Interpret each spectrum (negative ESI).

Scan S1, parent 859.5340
Big peaks [over 30%] at m/z 859.533 [precursor] / 241.011 [C6H10O8P-] / 305.249 [C20H33O2-].
Mid-size peaks [10 to 30%] at m/z 255.233 [C16H31O2-] / 391.225 [C19H36O6P-] / 553.280 / 279.233 [C18H31O2-] / 152.995 [C3H6O5P-].
Small peaks [up to 10%] at m/z 281.249 [C18H33O2-] / 223.001 [C6H8O7P-] / 102.955 / 259.022 [C6H12O9P-] / 78.957 / 127.032.
Best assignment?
phosphatidylinositol; PI 36:3; C45H81O13P; [M-H]-. Only the total of carbons and double bonds is known. Retention 7.5 min. CE 25.

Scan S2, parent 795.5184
Big peaks [over 30%] at m/z 303.233 [C20H31O2-] / 795.516 [precursor] / 281.249 [C18H33O2-].
Mid-size peaks [10 to 30%] at m/z 255.235 / 378.422 / 775.709 / 119.845.
Identity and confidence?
Composition C44H76O10P-; not identified further. Likely class: Glycerophospholipids. Confidence 0.99. Retention 7.5 min. CE 25.

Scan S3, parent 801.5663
Big peaks [over 30%] at m/z 281.249 [C18H33O2-] / 309.280 [C20H37O2-] / 801.567 [precursor].
Small peaks [up to 10%] at m/z 152.995 [C3H6O5P-] / 520.319 / 146.864 / 334.343 / 350.890 / 156.050.
What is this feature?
[M-H]- of PG 18:1_20:1, C44H83O10P (rule-based lipid annotation). Chain lengths come from the fragments; sn-positions and double-bond positions are open. Retention 8.8 min. CE 25.

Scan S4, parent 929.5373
Big peaks [over 30%] at m/z 861.551 [C45H82O13P- (CHNaO2 lost)] / 281.248 [C18H33O2-].
Mid-size peaks [10 to 30%] at m/z 241.012 / 417.242 / 579.293.
Small peaks [up to 10%] at m/z 223.002 / 152.995 / 417.458 / 911.681 / 599.715.
Identity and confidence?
[M-H+HCOONa]- of PI 36:2, C45H83O13P. This ion alone may not settle the call. Confidence 0.91. Retention 8.2 min. CE 25.

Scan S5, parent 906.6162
Big peaks [over 30%] at m/z 860.610 [C46H86NO13- (CH2O2 lost)] / 89.023 / 101.023.
Mid-size peaks [10 to 30%] at m/z 536.505 [C34H66NO3-] / 113.023 / 179.056 [C6H11O6-] / 698.558 [C40H76NO8-] / 119.034 / 161.045 [C6H9O5-] / 680.551 / 143.034 [C6H7O4-].
Small peaks [up to 10%] at m/z 255.233 [C16H31O2-] / 87.007 / 131.034.
Identity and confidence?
Composition C47H88NO15-; not identified further. Confidence 0.97. Retention 8.1 min. CE 25.

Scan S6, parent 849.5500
Big peaks [over 30%] at m/z 849.551 [precursor].
Mid-size peaks [10 to 30%] at m/z 241.012 [C6H10O8P-] / 269.248 [C17H33O2-] / 295.263 [C19H35O2-] / 281.248 [C18H33O2-] / 575.528 / 152.995 [C3H6O5P-] / 255.232 [C16H31O2-].
Small peaks [up to 10%] at m/z 575.607 / 405.238 / 223.001 [C6H8O7P-] / 78.957 / 172.904 / 399.328.
Annotation?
Fragments are those of a phosphatidylinositol. Mass fits PI 35:1, C44H83O13P, as [M-H]-. Only the total of carbons and double bonds is known. Retention 8.6 min. CE 25.

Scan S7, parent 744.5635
Big peaks [over 30%] at m/z 698.557 [C40H76NO8- (CH2O2 lost)] / 536.505 [C34H66NO3-] / 101.023 / 89.023.
Mid-size peaks [10 to 30%] at m/z 119.034 / 113.023.
Small peaks [up to 10%] at m/z 179.056 [C6H11O6-] / 255.233 [C16H31O2-] / 143.034 [C6H7O4-] / 280.265 [C18H34NO-] / 161.045 [C6H9O5-] / 85.027 / 131.034 / 237.222.
What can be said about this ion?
Composition C41H78NO10-; not identified further. Confidence 1.00. Retention 8.6 min. CE 25.

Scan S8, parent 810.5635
Big peaks [over 30%] at m/z 303.233 [C20H31O2-] / 750.546 [C43H77NO7P- (C2H4O2 lost)].
Mid-size peaks [10 to 30%] at m/z 464.313.
Small peaks [up to 10%] at m/z 259.243 [C19H31-] / 283.265 [C18H35O2-] / 723.497 [C41H72O8P- (C4H9NO lost)] / 152.995 [C3H6O5P-] / 303.197 [C19H27O3-] / 446.306 / 625.255 / 316.007 / 538.552 / 753.340 / 435.880.
Best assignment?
Ion C45H81NO9P-, likely [M+HCOO]- of C44H80NO7P; structure open. Likely class: Glycerophospholipids. Confidence 0.96. Retention 8.9 min. CE 25.

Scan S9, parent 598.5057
Big peaks [over 30%] at m/z 552.499 [C34H66NO4- (CH2O2 lost)].
Small peaks [up to 10%] at m/z 296.262 / 487.100 / 461.861 / 249.775.
What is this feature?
Composition C35H68NO6-; not identified further. Likely class: Sphingolipids. Confidence 0.96. Retention 9.0 min. CE 25.

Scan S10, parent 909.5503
Big peaks [over 30%] at m/z 909.550 [precursor] / 241.012 [C6H10O8P-] / 283.265 [C18H35O2-].
Mid-size peaks [10 to 30%] at m/z 327.233 [C22H31O2-] / 419.257 [C21H40O6P-] / 581.310 [C27H50O11P-] / 152.995 [C3H6O5P-].
Small peaks [up to 10%] at m/z 223.001 [C6H8O7P-] / 101.064 / 297.038 [C9H14O9P-] / 283.243 [C21H31-] / 281.248 [C18H33O2-] / 599.321 / 78.958.
Which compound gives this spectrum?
phosphatidylinositol; PI 18:0_22:6; C49H83O13P; [M-H]-. Retention 8.0 min. CE 25.

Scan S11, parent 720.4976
Big peaks [over 30%] at m/z 301.217 [C20H29O2-].
Mid-size peaks [10 to 30%] at m/z 720.498 [precursor] / 436.283 [C21H43NO6P-] / 257.228 [C19H29-].
Small peaks [up to 10%] at m/z 418.274 [C21H41NO5P-] / 203.180 / 140.011 / 196.038.
What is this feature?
Composition C41H71NO7P-; not identified further. Likely class: Glycerophospholipids. Confidence 1.00. Retention 8.5 min. CE 25.

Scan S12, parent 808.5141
Big peaks [over 30%] at m/z 283.264 [C18H35O2-] / 419.257 [C21H40O6P-] / 152.995 [C3H6O5P-] / 721.482 [C41H70O8P- (C3H5NO2 lost)] / 437.266 [C21H42O7P-].
Mid-size peaks [10 to 30%] at m/z 301.218 [C20H29O2-] / 78.957 / 393.802 / 408.242 [C23H37O4P-•].
Annotation?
Level 3: PS 18:0_20:5 | C44H76NO10P | [M-H]-. Chain lengths come from the fragments; sn-positions and double-bond positions are open. Retention 7.7 min. CE 25.

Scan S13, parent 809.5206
Big peaks [over 30%] at m/z 809.518 [precursor] / 255.233 [C16H31O2-] / 741.550 / 241.012 [C6H10O8P-].
Mid-size peaks [10 to 30%] at m/z 288.293 / 289.296 / 152.994 / 553.282 / 391.226 [C19H36O6P-].
Small peaks [up to 10%] at m/z 241.217 [C15H29O2-] / 242.221 / 223.001 [C6H8O7P-] / 89.948 / 297.039 [C9H14O9P-].
Annotation?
phosphatidylinositol; PI 16:0_16:0; C41H79O13P; [M-H]-. Retention 8.0 min. CE 25.

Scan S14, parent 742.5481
Big peaks [over 30%] at m/z 534.490 [C34H64NO3-] / 696.544 [C40H74NO8- (CH2O2 lost)] / 101.023 / 89.023.
Mid-size peaks [10 to 30%] at m/z 119.033 / 113.023.
Small peaks [up to 10%] at m/z 179.056 [C6H11O6-] / 143.034 [C6H7O4-] / 280.266 / 149.898 / 103.079 / 550.953 / 263.899.
Identity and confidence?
Composition C41H76NO10-; not identified further. Confidence 0.98. Retention 7.5 min. CE 25.

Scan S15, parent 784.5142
Big peaks [over 30%] at m/z 281.247 / 417.242 [C21H38O6P-] / 697.478 / 279.233 [C18H31O2-] / 152.995 [C3H6O5P-].
Mid-size peaks [10 to 30%] at m/z 78.957 / 784.517 [precursor] / 435.250 / 506.113 / 121.960 / 257.252 / 296.804 / 407.376.
Which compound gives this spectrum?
Head-group and chain ions give phosphatidylserine: PS 18:1_18:2, C42H76NO10P, [M-H]-. Retention 7.6 min. CE 25.

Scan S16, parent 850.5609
Big peaks [over 30%] at m/z 327.233 [C22H31O2-] / 255.233 [C16H31O2-] / 790.539 [C45H77NO8P- (C2H4O2 lost)] / 283.243 [C21H31-].
Mid-size peaks [10 to 30%] at m/z 480.310 [C23H47NO7P-].
Small peaks [up to 10%] at m/z 224.070 [C7H15NO5P-] / 229.196 [C17H25-] / 168.043 [C4H11NO4P-] / 301.215 / 462.299 / 255.261 / 281.250 / 78.957 / 143.858.
What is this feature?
phosphatidylcholine; PC 16:0_22:6; C46H80NO8P; [M+HCOO]-. Double-bond positions are not determined. Retention 8.1 min. CE 25.

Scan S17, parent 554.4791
Big peaks [over 30%] at m/z 508.474 [C32H62NO3- (CH2O2 lost)].
Mid-size peaks [10 to 30%] at m/z 252.233 [C16H30NO-].
Small peaks [up to 10%] at m/z 478.465 / 263.242 / 377.143 / 199.027 / 280.263 / 141.986.
Which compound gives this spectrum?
Composition C33H64NO5-; not identified further. Likely class: Sphingolipids. Confidence 1.00. Retention 8.4 min. CE 25.

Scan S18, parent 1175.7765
Big peaks [over 30%] at m/z 1175.775 [precursor] / 205.159 [C14H21O-] / 957.609 [C58H85O11-] / 521.276 / 739.443 [C43H63O10-].
Mid-size peaks [10 to 30%] at m/z 969.613.
Small peaks [up to 10%] at m/z 303.109 / 697.435 / 751.447 / 915.597 [C56H83O10-] / 83.012 / 479.265 / 277.181 [C17H25O3-] / 533.276.
Which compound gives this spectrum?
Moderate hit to Antioxidant 1010, CC(C)(C)c1cc(CCC(=O)OCC(COC(=O)CCc2cc(C(C)(C)C)c(O)c(C(C)(C)C)c2)(COC(=O)CCc2cc(C(C)(C)C)c(O)c(C(C)(C)C)c2)COC(=O)CCc2cc(C(C)(C)C)c(O)c(C(C)(C)C)c2)cc(C(C)(C)C)c1O; C73H108O12 as [M-H]-. The formula is firmer than the structure. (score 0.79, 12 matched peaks). Retention 8.9 min. CE 25.

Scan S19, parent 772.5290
Big peaks [over 30%] at m/z 327.233 [C22H31O2-] / 283.243 [C21H31-] / 462.299 [C23H45NO6P-].
Mid-size peaks [10 to 30%] at m/z 772.529 [precursor] / 444.290.
Small peaks [up to 10%] at m/z 229.196 [C17H25-] / 140.011 [C2H7NO4P-] / 196.037 / 78.957.
Best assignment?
Composition C45H75NO7P-; not identified further. Likely class: Glycerophospholipids. Confidence 1.00. Retention 8.9 min. CE 25.

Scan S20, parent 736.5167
Big peaks [over 30%] at m/z 227.202 [C14H27O2-] / 241.217 [C15H29O2-] / 676.490 [C36H71NO8P- (C2H4O2 lost)] / 303.232 [C20H31O2-].
Mid-size peaks [10 to 30%] at m/z 253.217 [C16H29O2-].
Small peaks [up to 10%] at m/z 547.960 / 335.348 / 192.078 / 190.879.
What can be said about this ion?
[M+HCOO]- of PC 14:0_15:0, C37H74NO8P (rule-based lipid annotation). The spectrum gives chain length, not branching or attachment site. Retention 7.6 min. CE 25.

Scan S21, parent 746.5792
Big peaks [over 30%] at m/z 327.233 [C22H31O2-] / 538.521 [C34H68NO3-] / 700.574 [C40H78NO8- (CH2O2 lost)] / 283.243 [C21H31-] / 101.023 / 89.023 / 436.283.
Mid-size peaks [10 to 30%] at m/z 119.034 / 113.023.
Small peaks [up to 10%] at m/z 418.272 / 179.055 / 229.196 [C17H25-] / 143.034 [C6H7O4-] / 161.045 [C6H9O5-].
Identity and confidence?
Composition C41H80NO10-; not identified further. Confidence 0.98. Retention 8.9 min. CE 25.

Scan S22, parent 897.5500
Big peaks [over 30%] at m/z 897.550 [precursor] / 295.263 [C19H35O2-] / 241.012 [C6H10O8P-].
Mid-size peaks [10 to 30%] at m/z 303.233 [C20H31O2-] / 431.257 [C22H40O6P-] / 152.995 [C3H6O5P-].
Small peaks [up to 10%] at m/z 329.250 / 269.249 [C17H33O2-] / 405.239 / 259.023 [C6H12O9P-] / 291.933.
Annotation?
Level 3: PI 39:5 | C48H83O13P | [M-H]-. Retention 7.7 min. CE 25.

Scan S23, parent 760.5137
Big peaks [over 30%] at m/z 673.482 [C37H70O8P- (C3H5NO2 lost)] / 255.233 [C16H31O2-] / 152.995 [C3H6O5P-] / 391.225 [C19H36O6P-] / 281.249 [C18H33O2-] / 417.241 [C21H38O6P-].
Mid-size peaks [10 to 30%] at m/z 78.958 / 283.264 [C18H35O2-] / 760.512 [precursor] / 409.236 [C19H38O7P-] / 419.258 / 253.218 [C16H29O2-].
Small peaks [up to 10%] at m/z 437.267 [C21H42O7P-] / 435.253 [C21H40O7P-].
What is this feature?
Fragments are those of a phosphatidylserine. Mass fits PS 16:0_18:1, C40H76NO10P, as [M-H]-. Retention 8.3 min. CE 25.

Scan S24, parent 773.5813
Big peaks [over 30%] at m/z 713.561 [C40H78N2O6P- (C2H4O2 lost)] / 281.249 [C18H33O2-].
Mid-size peaks [10 to 30%] at m/z 168.043 [C4H11NO4P-] / 723.622.
Small peaks [up to 10%] at m/z 78.957 / 453.514 / 163.895 / 473.836 / 82.879.
Annotation?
Level 3: SM 36:2;O2 | C41H81N2O6P | [M+HCOO]-. Sum composition; the individual chains are not resolved. Retention 8.3 min. CE 25.

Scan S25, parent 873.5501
Big peaks [over 30%] at m/z 873.551 [precursor] / 102.956 / 241.011.
Mid-size peaks [10 to 30%] at m/z 305.248 [C20H33O2-] / 269.249 [C17H33O2-] / 223.000.
Small peaks [up to 10%] at m/z 567.290 / 152.994 / 97.063 / 405.238 / 281.247 / 516.680 / 293.247 / 674.016.
What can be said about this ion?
[M-H]- of PI 17:0_20:3, C46H83O13P (rule-based lipid annotation). Retention 8.1 min. CE 25.

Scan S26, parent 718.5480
Big peaks [over 30%] at m/z 672.541 [C38H74NO8- (CH2O2 lost)] / 510.489 [C32H64NO3-].
Mid-size peaks [10 to 30%] at m/z 101.023 / 119.034 [C4H7O4-] / 179.056 [C6H11O6-] / 113.023 / 89.022 / 369.177 [C15H29O10-] / 599.272 / 227.202 [C14H27O2-] / 621.166.
Which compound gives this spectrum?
Composition C39H76NO10-; not identified further. Likely class: Sphingolipids. Confidence 0.97. Retention 7.8 min. CE 25.

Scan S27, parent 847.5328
Big peaks [over 30%] at m/z 847.538 [precursor] / 309.280 [C20H37O2-] / 241.012 [C6H10O8P-].
Mid-size peaks [10 to 30%] at m/z 281.249 [C18H33O2-] / 267.235 / 327.233 [C22H31O2-] / 152.995 [C3H6O5P-].
Small peaks [up to 10%] at m/z 403.226 [C20H36O6P-] / 283.242 [C21H31-] / 223.001 [C6H8O7P-] / 417.241 [C21H38O6P-] / 584.717 / 92.868 / 825.053.
Which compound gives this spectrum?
Ion C44H80O13P-, likely [M-H]- of C44H81O13P; structure open. Confidence 0.97. Retention 7.7 min. CE 25.

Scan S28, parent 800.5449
Big peaks [over 30%] at m/z 279.233 [C18H31O2-] / 740.524 [C41H75NO8P- (C2H4O2 lost)] / 253.217 [C16H29O2-] / 255.233 [C16H31O2-] / 277.217 [C18H29O2-] / 305.249 [C20H33O2-].
Mid-size peaks [10 to 30%] at m/z 227.202 [C14H27O2-] / 281.249 [C18H33O2-].
Small peaks [up to 10%] at m/z 251.202 [C16H27O2-] / 168.043 [C4H11NO4P-] / 612.899 / 477.233 / 567.505 / 357.200.
Which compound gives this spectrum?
[M+HCOO]- of PC 34:3, C42H78NO8P (rule-based lipid annotation). Retention 7.7 min. CE 25.

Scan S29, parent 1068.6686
Big peaks [over 30%] at m/z 1022.666 [C52H96NO18- (CH2O2 lost)] / 179.055 [C6H11O6-] / 89.023 / 161.044 / 101.023 / 221.066 [C8H13O7-] / 698.557 [C40H76NO8-].
Mid-size peaks [10 to 30%] at m/z 143.034 / 119.033 / 113.023 / 860.612 [C46H86NO13-] / 536.505.
Small peaks [up to 10%] at m/z 263.078 / 80.000.
Annotation?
Composition C53H98NO20-; not identified further. Likely class: Sphingolipids. Confidence 0.97. Retention 7.9 min. CE 25.

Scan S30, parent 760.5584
Big peaks [over 30%] at m/z 714.553 [C40H76NO9- (CH2O2 lost)] / 534.490 [C34H64NO3-].
Mid-size peaks [10 to 30%] at m/z 89.022 / 101.023 / 113.023 / 552.500 [C34H66NO4-] / 119.034 / 673.487 [C37H69O10- (C4H9NO lost)].
Small peaks [up to 10%] at m/z 540.096 / 334.185 / 156.932 / 184.109 / 79.981 / 385.282.
Best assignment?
Composition C41H78NO11-; not identified further. Likely class: Sphingolipids. Confidence 1.00. Retention 8.2 min. CE 25.

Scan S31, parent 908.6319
Big peaks [over 30%] at m/z 862.625 [C46H88NO13- (CH2O2 lost)] / 89.023 / 101.023 / 538.520 [C34H68NO3-] / 113.023.
Mid-size peaks [10 to 30%] at m/z 179.055 [C6H11O6-] / 700.574 [C40H78NO8-] / 119.033 / 161.045 [C6H9O5-] / 682.564 [C40H76NO7-] / 143.034 [C6H7O4-].
Small peaks [up to 10%] at m/z 131.034 / 85.028 / 255.233 [C16H31O2-].
What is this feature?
Composition C47H90NO15-; not identified further. Confidence 0.98. Retention 8.5 min. CE 25.

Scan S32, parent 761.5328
Big peaks [over 30%] at m/z 281.249 [C18H33O2-] / 295.265 [C19H35O2-] / 255.233 [C16H31O2-] / 269.249 [C17H33O2-] / 761.534 [precursor].
Small peaks [up to 10%] at m/z 267.232 [C17H31O2-] / 152.995 / 329.189 [C17H30O4P-] / 535.489 [C38H63O-] / 530.262 / 211.975 / 131.103 / 88.890 / 84.026.
Annotation?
Level 3: PG 35:1 | C41H79O10P | [M-H]-. Only the total of carbons and double bonds is known. Retention 8.1 min. CE 25.

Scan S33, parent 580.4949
Big peaks [over 30%] at m/z 534.489 [C34H64NO3- (CH2O2 lost)].
Mid-size peaks [10 to 30%] at m/z 280.265 [C18H34NO-].
Small peaks [up to 10%] at m/z 235.206 [C16H27O-] / 504.479 [C33H62NO2- (C2H4O3 lost)] / 254.249 [C16H32NO-] / 296.261 / 469.850 / 183.923 / 121.972.
What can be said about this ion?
Composition C35H66NO5-; not identified further. Likely class: Fatty Acyls. Confidence 1.00. Retention 8.5 min. CE 25.

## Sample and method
MS platform: Thermo Q Exactive Orbitrap
Preparation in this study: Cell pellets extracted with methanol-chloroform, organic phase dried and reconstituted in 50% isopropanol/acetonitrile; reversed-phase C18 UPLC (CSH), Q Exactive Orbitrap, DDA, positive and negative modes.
Method: negative ion mode
Run type: pooled QC
Sample metadata: material: Renal cancer cells (RCC4); sample source: Renal cancer cells (RCC4) Factor Value[Ion; chromatography: Reversed phase; ACQUITY UPLC CSH C18 (150 x 2.1mm,1.7um)
Data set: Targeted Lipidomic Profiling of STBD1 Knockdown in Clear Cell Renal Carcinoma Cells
